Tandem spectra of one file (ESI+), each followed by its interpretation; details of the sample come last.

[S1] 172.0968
81.034 <1.98> | 83.050 <2.73> | 83.086 <1.16> | 85.029 <1.22> | 86.061 <2.94> | 87.045 <100.00> <C4H7O2+> | 88.048 <4.72> | 89.071 <4.26> | 99.081 <1.92> | 100.076 <1.07> | 100.113 <7.50> <C6H14N+> | 101.060 <3.27> | 109.029 <1.26> | 111.044 <4.76> <C6H7O2+> | 112.076 <1.36> | 122.020 <1.16> | 127.039 <1.72> | 128.144 <4.99> | 129.055 <3.16> | 130.967 <1.15> | 131.085 <1.01> | 148.977 <2.69> | 150.014 <2.64> | 155.070 <5.03> <C8H11O3+> | 172.097 <24.18> <C8H14NO3+ (precursor)>
Assignment: Composition C8H14NO3+; not identified further. Estimated probability 0.99. It comes off at 3.4 min.

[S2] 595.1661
85.029 <28.08> <C4H5O2+> | 129.055 <7.56> <C6H9O3+> | 287.055 <48.73> <C15H11O6+> | 288.058 <8.17> | 299.024 <3.46> | 299.055 <76.61> <C16H11O6+> | 300.059 <17.42> | 311.054 <12.95> <C17H11O6+> | 313.071 <8.48> <C17H13O6+> | 323.055 <10.34> <C18H11O6+> | 324.065 <3.43> | 325.070 <14.51> <C18H13O6+> | 327.055 <7.82> | 329.065 <23.74> <C17H13O7+> | 330.069 <6.52> | 339.052 <6.70> <C18H11O7+> | 339.092 <22.23> <C12H19O11+> | 340.096 <3.50> | 351.055 <4.17> | 353.065 <14.72> <C19H13O7+> | 354.074 <3.55> | 367.081 <33.96> <C20H15O7+> | 368.084 <11.19> | 369.059 <10.47> | 377.067 <5.19> | 385.092 <5.41> <C20H17O8+> | 395.076 <78.81> | 396.080 <20.31> | 397.093 <3.86> | 413.035 <3.99> | 413.087 <100.00> <C21H17O9+> | 414.090 <23.45> | 431.097 <68.75> <C21H19O10+> | 432.101 <21.50> | 449.108 <23.79> <C21H21O11+> | 450.110 <6.17>
Assignment: Composition C27H31O15+; not identified further. Estimated probability 1.00. It comes off at 3.4 min.

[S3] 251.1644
81.071 <7.56> <C6H9+> | 83.050 <6.27> <C5H7O+> | 83.086 <3.69> <C6H11+> | 85.066 <2.48> | 93.071 <3.45> | 95.050 <2.60> | 97.066 <6.43> <C6H9O+> | 104.108 <2.64> | 105.071 <2.41> | 107.087 <3.61> | 109.030 <8.07> | 109.066 <2.87> | 119.086 <3.31> <C9H11+> | 121.103 <3.68> | 123.082 <7.10> | 125.060 <46.85> <C7H9O2+> | 126.064 <2.53> | 131.087 <2.78> | 133.066 <2.55> | 135.118 <2.44> | 145.103 <6.23> | 151.075 <14.95> <C9H11O2+> | 163.112 <75.39> <C11H15O+> | 164.117 <10.39> | 165.091 <2.85> | 173.083 <3.17> | 177.093 <2.69> | 181.122 <38.35> <C11H17O2+> | 182.128 <7.11> | 189.129 <2.62> | 191.145 <2.27> | 195.105 <7.99> | 233.157 <7.12> | 234.160 <2.38> | 235.136 <2.25> | 251.164 <100.00> <C15H23O3+ (precursor)>
Assignment: Likely formula C15H22O3 ([M+H]+, ion C15H23O3+). Estimated probability 0.91. It comes off at 3.5 min.

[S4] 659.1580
85.030 <5.23> <C4H5O2+> | 127.040 <3.16> <C6H7O3+> | 163.114 <2.37> | 207.068 <5.40> | 208.071 <3.19> | 315.092 <2.85> <C10H19O11+> | 321.042 <3.90> | 331.085 <3.09> | 349.037 <5.22> | 363.053 <4.97> | 391.050 <2.85> | 391.108 <5.17> <C12H23O14+> | 395.078 <3.35> | 403.043 <3.06> <C20H12NaO8+> | 407.080 <8.44> <C13H20NaO13+> | 417.063 <5.25> <C14H18NaO13+> | 418.068 <3.39> | 435.069 <58.50> <C21H16NaO9+> | 436.083 <10.97> <C14H21NaO14+•> | 449.094 <3.45> | 453.087 <9.30> | 467.104 <9.61> | 469.121 <14.38> <C17H25O15+> | 481.083 <4.69> | 513.106 <3.27> <C25H21O12+> | 581.137 <10.64> | 582.138 <3.30> | 627.144 <13.94> | 659.158 <100.00> <C29H32NaO16+ (precursor)>
Assignment: Likely formula C29H32O16 ([M+Na]+, ion C29H32NaO16+). Estimated probability 0.95. It comes off at 3.4 min.

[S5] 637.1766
85.029 <24.11> <C4H5O2+> | 129.055 <7.41> <C6H9O3+> | 157.049 <5.54> <C7H9O4+> | 287.055 <20.34> <C15H11O6+> | 299.055 <100.00> <C16H11O6+> | 300.058 <19.32> | 311.055 <7.30> <C17H11O6+> | 313.070 <5.11> <C17H13O6+> | 315.050 <6.64> <C16H11O7+> | 323.055 <8.45> <C18H11O6+> | 325.071 <6.51> <C18H13O6+> | 327.050 <9.77> <C17H11O7+> | 329.065 <12.60> <C17H13O7+> | 339.049 <5.73> <C18H11O7+> | 339.087 <21.59> <C19H15O6+> | 349.070 <15.16> <C20H13O6+> | 353.066 <6.67> <C19H13O7+> | 367.081 <29.05> <C20H15O7+> | 368.084 <7.48> | 377.065 <11.41> | 381.097 <21.14> <C21H17O7+> | 382.100 <5.22> | 395.076 <59.81> <C21H15O8+> | 396.079 <16.59> | 409.092 <28.59> <C22H17O8+> | 410.095 <7.51> | 413.087 <86.67> <C21H17O9+> | 414.090 <22.53> | 427.103 <5.31> <C22H19O9+> | 431.097 <8.08> <C21H19O10+> | 441.082 <10.21> <C22H17O10+> | 455.097 <9.31> <C23H19O10+> | 459.092 <30.10> <C22H19O11+> | 460.095 <8.76> | 473.108 <7.60> <C23H21O11+> | 491.118 <13.64> <C23H23O12+>
Assignment: Likely formula C29H32O16 ([M+H]+, ion C29H33O16+). Estimated probability 0.99. It comes off at 3.4 min.

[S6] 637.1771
83.051 <3.68> | 85.030 <4.88> | 111.044 <6.62> <C6H7O2+> | 129.055 <39.94> <C6H9O3+> | 287.055 <12.05> <C15H11O6+> | 299.055 <73.10> <C16H11O6+> | 300.058 <13.95> | 311.055 <9.39> <C17H11O6+> | 313.075 <8.38> | 315.049 <13.61> <C16H11O7+> | 323.056 <9.99> <C18H11O6+> | 325.070 <8.42> | 327.051 <7.32> <C17H11O7+> | 329.065 <25.15> <C17H13O7+> | 330.075 <4.67> | 339.052 <9.17> <C18H11O7+> | 339.086 <48.63> <C19H15O6+> | 340.090 <11.59> | 341.070 <4.29> | 349.077 <4.12> <C13H17O11+> | 353.065 <10.03> <C19H13O7+> | 367.081 <36.25> <C20H15O7+> | 368.085 <11.43> | 369.068 <4.36> <C12H17O13+> | 377.074 <4.70> <C14H17O12+> | 385.098 <4.35> <C13H21O13+> | 395.027 <4.26> <C16H11O12+> | 395.076 <100.00> <C21H15O8+> | 396.079 <28.32> | 409.091 <5.97> <C22H17O8+> | 412.118 <4.50> | 413.034 <4.22> <C16H13O13+> | 413.086 <90.72> <C21H17O9+> | 414.090 <22.68> | 431.097 <59.96> <C21H19O10+> | 432.101 <17.31>
Assignment: Likely formula C29H32O16 ([M+H]+, ion C29H33O16+). Estimated probability 0.99. It comes off at 3.5 min.

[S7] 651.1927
83.050 <24.61> <C5H7O+> | 85.030 <30.35> | 111.045 <23.23> | 121.102 <8.72> <C9H13+> | 127.041 <8.13> | 129.055 <50.10> <C6H9O3+> | 133.087 <8.86> | 157.052 <9.94> | 184.074 <10.25> <C9H12O4+•> | 287.059 <14.83> | 299.055 <100.00> <C16H11O6+> | 300.063 <12.55> <C16H12O6+•> | 301.076 <28.34> <C9H17O11+> | 311.059 <9.22> | 313.070 <56.05> <C17H13O6+> | 314.078 <9.21> | 315.054 <11.88> | 324.061 <8.55> | 327.052 <15.11> <C17H11O7+> | 329.071 <40.84> <C10H17O12+> | 339.091 <12.30> | 343.085 <8.44> | 353.069 <8.29> | 353.107 <10.89> <C13H21O11+> | 367.086 <28.47> <C13H19O12+> | 368.091 <10.08> | 379.088 <13.61> <C14H19O12+> | 381.102 <25.68> <C14H21O12+> | 395.077 <76.32> <C21H15O8+> | 396.085 <12.29> <C21H16O8+•> | 409.091 <50.78> <C22H17O8+> | 413.089 <53.52> <C21H17O9+> | 414.097 <14.49> <C21H18O9+•> | 427.111 <57.18> <C15H23O14+> | 428.111 <13.26> <C22H20O9+•> | 445.120 <23.01> <C15H25O15+>
Assignment: Likely formula C30H34O16 ([M+H]+, ion C30H35O16+). Likely class: Flavonoids. Estimated probability 0.93. It comes off at 3.4 min.

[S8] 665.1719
83.050 <39.50> <C5H7O+> | 85.029 <48.58> <C4H5O2+> | 111.044 <32.57> <C6H7O2+> | 113.024 <6.83> <C5H5O3+> | 129.057 <14.64> | 157.050 <48.39> <C7H9O4+> | 175.062 <6.02> <C7H11O5+> | 287.060 <13.45> <C8H15O11+> | 299.054 <77.25> <C16H11O6+> | 300.064 <20.56> <C16H12O6+•> | 311.058 <15.14> | 313.037 <5.68> | 313.073 <6.05> <C17H13O6+> | 315.049 <59.62> <C16H11O7+> | 316.059 <13.39> <C16H12O7+•> | 323.059 <5.92> | 325.074 <12.76> | 327.053 <11.23> <C17H11O7+> | 329.071 <20.78> <C10H17O12+> | 339.053 <11.38> | 339.092 <31.57> <C12H19O11+> | 340.092 <7.12> | 349.073 <8.36> <C20H13O6+> | 353.031 <6.78> | 353.071 <6.06> <C12H17O12+> | 367.081 <46.66> <C20H15O7+> | 368.091 <6.68> | 381.104 <15.88> <C14H21O12+> | 395.076 <100.00> <C21H15O8+> | 396.080 <25.10> | 409.090 <24.28> | 410.101 <5.98> | 413.087 <70.51> <C21H17O9+> | 414.091 <24.87> | 427.106 <10.62> <C22H19O9+> | 459.093 <25.39> <C22H19O11+>
Assignment: Likely formula C30H32O17 ([M+H]+, ion C30H33O17+). Estimated probability 0.92. It comes off at 3.5 min.

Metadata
Source: Zea mays
Mass spectrometer: Q-Exactive
Study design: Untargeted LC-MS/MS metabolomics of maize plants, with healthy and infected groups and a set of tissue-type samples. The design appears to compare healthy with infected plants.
Health: infected
Method: Q-Exactive LC-MS/MS
Title: 3D-Maize I
Accession: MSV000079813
